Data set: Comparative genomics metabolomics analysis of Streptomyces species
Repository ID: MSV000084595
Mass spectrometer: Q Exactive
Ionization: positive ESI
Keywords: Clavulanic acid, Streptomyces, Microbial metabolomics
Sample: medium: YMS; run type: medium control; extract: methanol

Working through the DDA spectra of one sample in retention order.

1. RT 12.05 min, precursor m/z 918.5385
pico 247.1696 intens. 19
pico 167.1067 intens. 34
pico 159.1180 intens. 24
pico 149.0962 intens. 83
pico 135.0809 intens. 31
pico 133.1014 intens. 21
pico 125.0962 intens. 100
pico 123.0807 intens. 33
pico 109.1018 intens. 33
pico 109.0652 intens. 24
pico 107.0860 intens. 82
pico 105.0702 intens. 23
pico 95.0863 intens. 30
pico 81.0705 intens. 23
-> Ion C46H80NO17+, likely [M+NH4]+ of C46H76O17; structure open.
Annotated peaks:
  81.0705 C6H9+
  95.0863 C7H11+
  105.0702 C8H9+
  107.0860 C8H11+
  109.0652 C7H9O+
  109.1018 C8H13+
  123.0807 C8H11O+
  125.0962 C8H13O+
  133.1014 C10H13+
  135.0809 C9H11O+
  149.0962 C10H13O+
  159.1180 C12H15+
  167.1067 C10H15O2+
  247.1696 C16H23O2+

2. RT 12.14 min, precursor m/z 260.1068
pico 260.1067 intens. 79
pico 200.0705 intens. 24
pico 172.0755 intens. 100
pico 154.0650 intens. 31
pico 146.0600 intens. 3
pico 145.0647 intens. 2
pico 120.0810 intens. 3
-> Composition C18H14NO+; not identified further.
Annotated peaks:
  154.0650 C11H8N+
  172.0755 C11H10NO+ loss of C7H4
  260.1067 C18H14NO+ (precursor)

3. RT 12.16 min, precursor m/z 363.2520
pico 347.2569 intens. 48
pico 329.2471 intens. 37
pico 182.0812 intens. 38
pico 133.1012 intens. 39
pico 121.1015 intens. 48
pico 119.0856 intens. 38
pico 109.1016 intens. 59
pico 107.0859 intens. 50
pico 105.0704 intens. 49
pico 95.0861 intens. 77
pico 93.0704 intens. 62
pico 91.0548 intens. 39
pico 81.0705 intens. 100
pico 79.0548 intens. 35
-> Composition C22H35O4+; not identified further.
Annotated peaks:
  79.0548 C6H7+
  81.0705 C6H9+
  91.0548 C7H7+
  93.0704 C7H9+
  95.0861 C7H11+
  105.0704 C8H9+
  107.0859 C8H11+
  109.1016 C8H13+
  119.0856 C9H11+
  121.1015 C9H13+
  133.1012 C10H13+

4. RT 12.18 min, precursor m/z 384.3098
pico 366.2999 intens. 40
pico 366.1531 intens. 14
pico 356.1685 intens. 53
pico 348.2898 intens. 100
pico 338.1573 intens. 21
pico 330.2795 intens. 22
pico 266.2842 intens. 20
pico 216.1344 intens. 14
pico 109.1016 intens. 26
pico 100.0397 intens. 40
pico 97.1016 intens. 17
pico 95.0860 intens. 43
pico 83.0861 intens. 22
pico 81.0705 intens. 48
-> Composition C22H42NO4+; not identified further. Likely class: Fatty Acyls.
Annotated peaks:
  81.0705 C6H9+
  83.0861 C6H11+
  95.0860 C7H11+
  97.1016 C7H13+
  100.0397 C4H6NO2+
  109.1016 C8H13+
  266.2842 C18H36N+
  330.2795 C22H36NO+ loss of 3 H2O
  348.2898 C22H38NO2+ loss of 2 H2O
  366.2999 C22H40NO3+ loss of H2O

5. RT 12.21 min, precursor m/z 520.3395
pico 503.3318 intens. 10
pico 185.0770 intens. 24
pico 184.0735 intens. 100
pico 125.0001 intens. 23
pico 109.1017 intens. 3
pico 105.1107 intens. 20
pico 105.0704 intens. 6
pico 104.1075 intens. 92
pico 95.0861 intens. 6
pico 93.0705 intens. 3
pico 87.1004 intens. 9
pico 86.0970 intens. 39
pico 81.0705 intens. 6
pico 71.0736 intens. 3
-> Lipid: LPC 18:2 (C26H50NO7P, [M+H]+). The chain is known only by its carbons and double bonds.
Annotated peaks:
  81.0705 C6H9+
  86.0970 C5H12N+
  95.0861 C7H11+
  104.1075 C5H14NO+
  105.0704 C8H9+
  125.0001 C2H6O4P+
  184.0735 C5H15NO4P+

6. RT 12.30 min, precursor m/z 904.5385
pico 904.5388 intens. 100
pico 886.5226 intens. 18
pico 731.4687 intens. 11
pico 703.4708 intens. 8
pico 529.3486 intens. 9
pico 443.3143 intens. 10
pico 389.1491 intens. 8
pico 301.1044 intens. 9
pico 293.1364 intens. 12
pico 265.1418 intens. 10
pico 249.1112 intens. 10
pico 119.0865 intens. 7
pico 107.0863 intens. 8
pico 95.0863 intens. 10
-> Not annotated.

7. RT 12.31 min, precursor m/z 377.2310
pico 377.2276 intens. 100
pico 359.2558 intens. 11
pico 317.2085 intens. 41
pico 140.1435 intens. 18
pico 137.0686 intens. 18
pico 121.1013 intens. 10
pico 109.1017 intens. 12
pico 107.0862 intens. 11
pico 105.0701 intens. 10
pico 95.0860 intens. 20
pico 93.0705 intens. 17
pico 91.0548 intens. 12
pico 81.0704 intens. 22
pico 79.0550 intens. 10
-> Ion C20H34NaO5+, likely [M+Na]+ of C20H34O5; structure open.
Annotated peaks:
  79.0550 C6H7+
  81.0704 C6H9+
  91.0548 C7H7+
  93.0705 C7H9+
  95.0860 C7H11+
  105.0701 C8H9+
  107.0862 C8H11+
  109.1017 C8H13+
  121.1013 C9H13+
  317.2085 C18H30NaO3+ loss of C2H4O2
  377.2276 C20H34NaO5+ (precursor)

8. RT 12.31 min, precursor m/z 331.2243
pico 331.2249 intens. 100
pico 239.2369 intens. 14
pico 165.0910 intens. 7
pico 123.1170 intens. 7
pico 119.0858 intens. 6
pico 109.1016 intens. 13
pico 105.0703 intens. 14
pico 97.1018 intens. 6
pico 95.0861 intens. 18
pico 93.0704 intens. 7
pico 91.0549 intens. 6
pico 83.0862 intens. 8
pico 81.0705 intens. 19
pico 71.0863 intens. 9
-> Composition C19H32NaO3+; not identified further. This ion alone may not settle the call.
Annotated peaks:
  71.0863 C5H11+
  81.0705 C6H9+
  83.0862 C6H11+
  91.0549 C7H7+
  93.0704 C7H9+
  95.0861 C7H11+
  97.1018 C7H13+
  105.0703 C8H9+
  109.1016 C8H13+
  119.0858 C9H11+
  123.1170 C9H15+
  165.0910 C10H13O2+
  239.2369 C16H31O+ loss of C3HNaO2
  331.2249 C19H32NaO3+ (precursor)

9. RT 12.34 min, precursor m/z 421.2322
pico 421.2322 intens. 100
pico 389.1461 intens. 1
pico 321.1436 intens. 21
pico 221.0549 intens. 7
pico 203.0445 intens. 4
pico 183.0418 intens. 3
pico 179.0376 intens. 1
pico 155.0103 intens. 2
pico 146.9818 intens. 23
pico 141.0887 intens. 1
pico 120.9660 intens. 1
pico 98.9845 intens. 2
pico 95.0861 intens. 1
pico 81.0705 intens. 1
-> Ion C18H39NaO7P+, likely [M+Na]+ of C18H39O7P; structure open.
Structure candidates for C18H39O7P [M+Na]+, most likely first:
  Tri(butoxyethyl)phosphate, CCCCOCCOP(=O)(OCCOCCCC)OCCOCCCC (0.17)
  other (0.83)
Annotated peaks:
  81.0705 C6H9+
  95.0861 C7H11+
  141.0887 C6H14NaO2+
  146.9818 C2H5NaO4P+
  203.0445 C6H13NaO4P+
  221.0549 C6H15NaO5P+
  321.1436 C12H27NaO6P+
  421.2322 C18H39NaO7P+ (precursor)

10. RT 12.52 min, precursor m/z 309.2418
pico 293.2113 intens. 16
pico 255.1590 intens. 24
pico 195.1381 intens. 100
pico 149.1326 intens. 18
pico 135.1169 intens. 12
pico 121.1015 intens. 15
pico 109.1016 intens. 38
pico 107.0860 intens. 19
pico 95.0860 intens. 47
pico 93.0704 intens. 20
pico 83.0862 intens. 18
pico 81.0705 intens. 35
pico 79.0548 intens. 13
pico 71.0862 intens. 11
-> Composition C19H33O3+; not identified further.
Annotated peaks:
  71.0862 C5H11+
  79.0548 C6H7+
  81.0705 C6H9+
  83.0862 C6H11+
  93.0704 C7H9+
  95.0860 C7H11+
  107.0860 C8H11+
  109.1016 C8H13+
  121.1015 C9H13+
  135.1169 C10H15+
  149.1326 C11H17+
  195.1381 C12H19O2+
  293.2113 C18H29O3+ loss of CH4

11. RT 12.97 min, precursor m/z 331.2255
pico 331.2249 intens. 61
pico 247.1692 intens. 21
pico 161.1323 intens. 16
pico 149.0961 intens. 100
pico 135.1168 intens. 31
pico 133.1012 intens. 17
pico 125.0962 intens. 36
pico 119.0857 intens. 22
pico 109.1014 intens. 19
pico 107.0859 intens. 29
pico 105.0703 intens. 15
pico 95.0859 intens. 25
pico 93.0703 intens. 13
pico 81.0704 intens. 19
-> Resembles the [M+H-H2O]+ spectrum of FA 18:4;O (m/z 275.2006); the precursor differs by +C3H4O. That gives C21H31O3+. Treat the relationship as a lead only.
Annotated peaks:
  81.0704 C6H9+
  93.0703 C7H9+
  95.0859 C7H11+
  105.0703 C8H9+
  107.0859 C8H11+
  109.1014 C8H13+
  119.0857 C9H11+
  125.0962 C8H13O+
  133.1012 C10H13+
  135.1168 C10H15+
  149.0961 C10H13O+
  161.1323 C12H17+
  331.2249 C21H31O3+ (precursor)

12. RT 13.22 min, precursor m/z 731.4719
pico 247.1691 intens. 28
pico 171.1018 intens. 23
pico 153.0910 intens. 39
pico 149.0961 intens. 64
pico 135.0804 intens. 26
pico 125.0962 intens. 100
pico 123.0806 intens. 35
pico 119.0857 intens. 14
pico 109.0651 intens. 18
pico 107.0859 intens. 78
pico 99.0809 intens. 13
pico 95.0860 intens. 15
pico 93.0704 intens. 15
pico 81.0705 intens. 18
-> Composition C42H67O10+; not identified further.
Annotated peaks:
  81.0705 C6H9+
  93.0704 C7H9+
  95.0860 C7H11+
  99.0809 C6H11O+
  107.0859 C8H11+
  109.0651 C7H9O+
  119.0857 C9H11+
  123.0806 C8H11O+
  125.0962 C8H13O+
  135.0804 C9H11O+
  149.0961 C10H13O+
  153.0910 C9H13O2+
  171.1018 C9H15O3+
  247.1691 C16H23O2+

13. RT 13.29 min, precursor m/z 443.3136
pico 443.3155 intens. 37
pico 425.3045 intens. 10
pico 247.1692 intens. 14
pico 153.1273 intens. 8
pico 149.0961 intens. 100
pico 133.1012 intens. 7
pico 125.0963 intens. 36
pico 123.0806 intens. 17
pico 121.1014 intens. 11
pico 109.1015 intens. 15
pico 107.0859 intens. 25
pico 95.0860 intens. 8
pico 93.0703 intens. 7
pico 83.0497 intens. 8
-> Composition C28H43O4+; not identified further.
Annotated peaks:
  83.0497 C5H7O+
  93.0703 C7H9+
  95.0860 C7H11+
  107.0859 C8H11+
  109.1015 C8H13+
  121.1014 C9H13+
  123.0806 C8H11O+
  125.0963 C8H13O+
  133.1012 C10H13+
  149.0961 C10H13O+
  153.1273 C10H17O+
  247.1692 C16H23O2+
  425.3045 C28H41O3+ loss of H2O
  443.3155 C28H43O4+ (precursor)

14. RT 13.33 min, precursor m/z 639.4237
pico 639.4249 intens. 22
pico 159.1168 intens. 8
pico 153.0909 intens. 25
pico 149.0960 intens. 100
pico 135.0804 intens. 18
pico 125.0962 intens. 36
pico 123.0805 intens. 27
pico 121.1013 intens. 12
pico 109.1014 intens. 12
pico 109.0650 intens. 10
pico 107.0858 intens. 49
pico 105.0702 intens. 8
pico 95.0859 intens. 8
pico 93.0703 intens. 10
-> Best ion formula, uncertain: C39H59O7+. This ion alone may not settle the call.
Annotated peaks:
  93.0703 C7H9+
  95.0859 C7H11+
  105.0702 C8H9+
  107.0858 C8H11+
  109.0650 C7H9O+
  109.1014 C8H13+
  121.1013 C9H13+
  123.0805 C8H11O+
  125.0962 C8H13O+
  135.0804 C9H11O+
  149.0960 C10H13O+
  153.0909 C9H13O2+
  159.1168 C12H15+
  639.4249 C39H59O7+ (precursor)

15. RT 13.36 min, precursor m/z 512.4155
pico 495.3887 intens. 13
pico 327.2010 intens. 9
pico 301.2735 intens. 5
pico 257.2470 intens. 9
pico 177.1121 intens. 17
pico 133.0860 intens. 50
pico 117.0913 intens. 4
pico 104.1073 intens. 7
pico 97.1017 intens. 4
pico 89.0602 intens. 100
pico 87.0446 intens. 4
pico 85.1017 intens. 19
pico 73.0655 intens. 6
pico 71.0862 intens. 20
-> Composition C26H58NO8+; not identified further. Likely class: Organooxygen compounds.
Annotated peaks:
  71.0862 C5H11+
  73.0655 C4H9O+
  85.1017 C6H13+
  89.0602 C4H9O2+
  97.1017 C7H13+
  117.0913 C6H13O2+
  133.0860 C6H13O3+
  177.1121 C8H17O4+
  257.2470 C16H33O2+
  327.2010 C14H31O8+
  495.3887 C26H55O8+ loss of NH3

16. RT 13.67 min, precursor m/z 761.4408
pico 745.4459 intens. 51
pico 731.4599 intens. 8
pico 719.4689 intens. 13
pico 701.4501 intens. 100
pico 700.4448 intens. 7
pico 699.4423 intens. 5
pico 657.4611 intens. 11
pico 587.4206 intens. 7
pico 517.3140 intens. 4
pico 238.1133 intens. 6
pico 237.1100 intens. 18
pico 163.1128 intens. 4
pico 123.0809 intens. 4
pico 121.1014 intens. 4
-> Unknown.

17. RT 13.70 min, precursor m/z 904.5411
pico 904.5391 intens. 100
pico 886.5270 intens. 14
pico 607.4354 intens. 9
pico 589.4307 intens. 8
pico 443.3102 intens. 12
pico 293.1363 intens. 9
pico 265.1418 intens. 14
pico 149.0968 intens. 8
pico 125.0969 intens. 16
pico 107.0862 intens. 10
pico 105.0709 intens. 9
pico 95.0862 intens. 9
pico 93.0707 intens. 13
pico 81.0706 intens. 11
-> Unassigned.

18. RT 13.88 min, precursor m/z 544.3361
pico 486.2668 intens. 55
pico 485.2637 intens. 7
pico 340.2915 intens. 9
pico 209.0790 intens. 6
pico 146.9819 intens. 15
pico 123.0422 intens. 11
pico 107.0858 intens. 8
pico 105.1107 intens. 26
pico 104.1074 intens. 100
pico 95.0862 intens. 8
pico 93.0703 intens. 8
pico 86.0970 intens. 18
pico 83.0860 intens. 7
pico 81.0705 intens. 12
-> Ion C26H52NNaO7P+, likely [M+Na]+ of C26H52NO7P; structure open. Likely class: Glycerophospholipids.
Annotated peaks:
  81.0705 C6H9+
  83.0860 C6H11+
  86.0970 C5H12N+
  93.0703 C7H9+
  95.0862 C7H11+
  104.1074 C5H14NO+
  107.0858 C8H11+
  123.0422 C5H8NaO2+
  146.9819 C2H5NaO4P+
  209.0790 C9H14NaO4+
  485.2637 C23H43NaO7P+ loss of C3H9N

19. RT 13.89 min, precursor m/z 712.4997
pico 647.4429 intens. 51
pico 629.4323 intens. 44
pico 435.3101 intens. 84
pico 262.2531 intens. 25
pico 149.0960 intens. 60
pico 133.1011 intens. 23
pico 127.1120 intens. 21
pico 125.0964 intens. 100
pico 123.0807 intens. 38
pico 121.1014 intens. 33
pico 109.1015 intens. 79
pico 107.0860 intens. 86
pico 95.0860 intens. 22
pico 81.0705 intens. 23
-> Composition C39H70NO10+; not identified further.
Annotated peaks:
  81.0705 C6H9+
  95.0860 C7H11+
  107.0860 C8H11+
  109.1015 C8H13+
  121.1014 C9H13+
  123.0807 C8H11O+
  125.0964 C8H13O+
  127.1120 C8H15O+
  133.1011 C10H13+
  149.0960 C10H13O+
  262.2531 C18H32N+
  435.3101 C26H43O5+

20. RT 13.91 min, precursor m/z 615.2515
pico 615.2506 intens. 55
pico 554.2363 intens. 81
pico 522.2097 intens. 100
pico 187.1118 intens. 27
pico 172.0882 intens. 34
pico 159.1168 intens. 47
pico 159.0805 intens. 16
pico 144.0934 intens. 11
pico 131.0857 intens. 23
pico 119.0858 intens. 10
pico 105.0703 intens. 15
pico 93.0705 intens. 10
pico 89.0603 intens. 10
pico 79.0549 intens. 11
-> C29H40N2NaO11+ fits the precursor and fragments; [M+Na]+ of C29H40N2O11. Structure not assigned.
Annotated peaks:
  79.0549 C6H7+
  89.0603 C4H9O2+
  93.0705 C7H9+
  105.0703 C8H9+
  119.0858 C9H11+
  131.0857 C10H11+
  144.0934 C11H12+•
  159.0805 C11H11O+
  159.1168 C12H15+
  172.0882 C12H12O+•
  187.1118 C13H15O+
  522.2097 C27H33NNaO8+ loss of C2H7NO3
  554.2363 C28H37NNaO9+ loss of CH3NO2
  615.2506 C29H40N2NaO11+ (precursor)

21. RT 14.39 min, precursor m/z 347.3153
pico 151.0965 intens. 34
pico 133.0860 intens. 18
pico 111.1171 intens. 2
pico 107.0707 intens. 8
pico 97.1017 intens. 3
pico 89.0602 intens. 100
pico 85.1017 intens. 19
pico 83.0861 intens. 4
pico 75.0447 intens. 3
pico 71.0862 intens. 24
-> Composition C20H43O4+; not identified further. Likely class: Organooxygen compounds.
Annotated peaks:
  71.0862 C5H11+
  85.1017 C6H13+
  107.0707 C4H11O3+
  151.0965 C6H15O4+

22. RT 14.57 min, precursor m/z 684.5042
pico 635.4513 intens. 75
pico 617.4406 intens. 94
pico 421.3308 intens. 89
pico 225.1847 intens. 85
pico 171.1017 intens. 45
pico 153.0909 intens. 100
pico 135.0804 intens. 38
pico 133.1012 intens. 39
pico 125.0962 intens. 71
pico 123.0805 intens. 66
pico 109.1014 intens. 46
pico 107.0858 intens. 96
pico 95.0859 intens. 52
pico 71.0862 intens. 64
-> Ion C38H70NO9+, likely [M+NH4]+ of C38H66O9; structure open.
Annotated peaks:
  71.0862 C5H11+
  95.0859 C7H11+
  107.0858 C8H11+
  109.1014 C8H13+
  123.0805 C8H11O+
  125.0962 C8H13O+
  133.1012 C10H13+
  135.0804 C9H11O+
  153.0909 C9H13O2+
  171.1017 C9H15O3+
  225.1847 C14H25O2+
  421.3308 C26H45O4+
  617.4406 C37H61O7+ loss of CH9NO2
  635.4513 C37H63O8+ loss of CH7NO

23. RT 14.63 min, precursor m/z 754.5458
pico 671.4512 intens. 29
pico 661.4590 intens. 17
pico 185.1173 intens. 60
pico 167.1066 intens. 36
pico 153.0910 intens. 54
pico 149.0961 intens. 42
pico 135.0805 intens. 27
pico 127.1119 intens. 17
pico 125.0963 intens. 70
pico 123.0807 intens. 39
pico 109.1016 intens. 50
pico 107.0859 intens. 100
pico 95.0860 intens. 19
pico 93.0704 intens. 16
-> Ion C42H76NO10+, likely [M+NH4]+ of C42H72O10; structure open.
Annotated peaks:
  93.0704 C7H9+
  95.0860 C7H11+
  107.0859 C8H11+
  109.1016 C8H13+
  123.0807 C8H11O+
  125.0963 C8H13O+
  127.1119 C8H15O+
  135.0805 C9H11O+
  149.0961 C10H13O+
  153.0910 C9H13O2+
  167.1066 C10H15O2+
  185.1173 C10H17O3+

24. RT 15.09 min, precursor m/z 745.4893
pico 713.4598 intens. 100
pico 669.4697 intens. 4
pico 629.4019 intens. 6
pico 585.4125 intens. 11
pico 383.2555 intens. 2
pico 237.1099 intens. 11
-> No confident match or formula.

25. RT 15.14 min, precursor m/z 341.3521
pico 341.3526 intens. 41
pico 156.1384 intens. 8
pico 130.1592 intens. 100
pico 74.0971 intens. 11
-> Ion C21H45N2O+, likely [M+H]+ of C21H44N2O; structure open. Likely class: Organic carbonic acids and derivatives.
Structure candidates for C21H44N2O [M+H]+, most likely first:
  1,1-dibutyl-3-dodecylurea, CCCCCCCCCCCCNC(=O)N(CCCC)CCCC (0.48)
  other (0.52)
Annotated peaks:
  74.0971 C4H12N+
  130.1592 C8H20N+
  156.1384 C9H18NO+
  341.3526 C21H45N2O+ (precursor)

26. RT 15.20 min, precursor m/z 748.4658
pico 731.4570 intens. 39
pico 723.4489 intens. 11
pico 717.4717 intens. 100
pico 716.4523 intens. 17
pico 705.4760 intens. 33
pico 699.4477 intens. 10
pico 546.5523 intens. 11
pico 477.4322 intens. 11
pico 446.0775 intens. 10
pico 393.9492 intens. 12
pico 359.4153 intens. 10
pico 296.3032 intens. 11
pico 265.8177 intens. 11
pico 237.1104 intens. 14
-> Not annotated.

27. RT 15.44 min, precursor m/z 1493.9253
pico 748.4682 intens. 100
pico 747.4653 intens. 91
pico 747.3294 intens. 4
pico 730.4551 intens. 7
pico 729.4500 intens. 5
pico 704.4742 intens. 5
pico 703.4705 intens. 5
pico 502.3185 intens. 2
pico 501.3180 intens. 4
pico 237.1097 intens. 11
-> Unassigned.

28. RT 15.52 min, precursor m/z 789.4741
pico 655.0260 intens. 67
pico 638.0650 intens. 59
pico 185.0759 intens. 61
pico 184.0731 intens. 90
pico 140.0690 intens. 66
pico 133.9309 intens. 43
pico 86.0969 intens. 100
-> Not annotated.

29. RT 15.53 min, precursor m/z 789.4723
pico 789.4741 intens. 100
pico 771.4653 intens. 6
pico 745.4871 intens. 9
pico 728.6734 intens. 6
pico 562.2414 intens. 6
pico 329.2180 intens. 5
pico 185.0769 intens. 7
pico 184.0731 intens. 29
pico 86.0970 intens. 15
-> No annotation.

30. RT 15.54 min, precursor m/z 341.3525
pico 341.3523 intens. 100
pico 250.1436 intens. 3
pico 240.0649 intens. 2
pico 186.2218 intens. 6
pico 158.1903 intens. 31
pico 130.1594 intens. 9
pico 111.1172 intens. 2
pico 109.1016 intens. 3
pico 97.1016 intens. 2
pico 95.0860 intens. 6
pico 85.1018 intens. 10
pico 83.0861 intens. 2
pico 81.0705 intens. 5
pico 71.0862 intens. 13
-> Ion C21H45N2O+, likely [M+H]+ of C21H44N2O; structure open.
Annotated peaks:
  71.0862 C5H11+
  81.0705 C6H9+
  83.0861 C6H11+
  85.1018 C6H13+
  95.0860 C7H11+
  97.1016 C7H13+
  109.1016 C8H13+
  111.1172 C8H15+
  130.1594 C8H20N+
  158.1903 C10H24N+
  186.2218 C12H28N+
  341.3523 C21H45N2O+ (precursor)

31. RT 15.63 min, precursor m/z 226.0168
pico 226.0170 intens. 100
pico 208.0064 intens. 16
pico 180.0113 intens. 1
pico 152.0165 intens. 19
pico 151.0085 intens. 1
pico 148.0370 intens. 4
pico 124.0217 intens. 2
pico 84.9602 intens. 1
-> Ion C9H8NO4S+, likely [M+H]+ of C9H7NO4S; structure open.
Annotated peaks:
  124.0217 C6H6NS+
  152.0165 C7H6NOS+ loss of C2H2O3
  180.0113 C8H6NO2S+ loss of CH2O2
  208.0064 C9H6NO3S+ loss of H2O
  226.0170 C9H8NO4S+ (precursor)

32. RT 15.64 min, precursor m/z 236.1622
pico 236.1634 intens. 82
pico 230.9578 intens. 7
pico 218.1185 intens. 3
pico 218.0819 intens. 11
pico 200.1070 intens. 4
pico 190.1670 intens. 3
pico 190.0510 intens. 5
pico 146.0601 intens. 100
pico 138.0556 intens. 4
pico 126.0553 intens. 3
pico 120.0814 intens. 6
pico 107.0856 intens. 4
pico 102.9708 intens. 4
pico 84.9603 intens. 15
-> Unknown.

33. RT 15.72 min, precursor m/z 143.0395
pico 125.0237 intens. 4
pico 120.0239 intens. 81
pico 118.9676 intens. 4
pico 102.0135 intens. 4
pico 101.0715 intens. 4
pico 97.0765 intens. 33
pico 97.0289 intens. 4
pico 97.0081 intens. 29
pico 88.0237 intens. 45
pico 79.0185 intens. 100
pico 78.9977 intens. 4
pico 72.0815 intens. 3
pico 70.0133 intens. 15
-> Not annotated.

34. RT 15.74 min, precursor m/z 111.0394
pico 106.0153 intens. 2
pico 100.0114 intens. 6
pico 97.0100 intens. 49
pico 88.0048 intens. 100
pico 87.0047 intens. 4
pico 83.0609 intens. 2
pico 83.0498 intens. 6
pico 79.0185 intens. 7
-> Unknown.

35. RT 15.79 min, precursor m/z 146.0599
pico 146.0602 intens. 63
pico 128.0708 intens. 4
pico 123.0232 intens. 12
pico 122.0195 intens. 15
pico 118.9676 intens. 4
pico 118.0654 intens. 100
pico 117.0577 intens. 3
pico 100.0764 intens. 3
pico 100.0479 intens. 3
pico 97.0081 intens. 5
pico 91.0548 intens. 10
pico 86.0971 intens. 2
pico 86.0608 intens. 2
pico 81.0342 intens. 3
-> Composition C9H8NO+; not identified further. Likely class: Indoles and derivatives.
Annotated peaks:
  91.0548 C7H7+ loss of C2HNO
  118.0654 C8H8N+ loss of CO
  146.0602 C9H8NO+ (precursor)
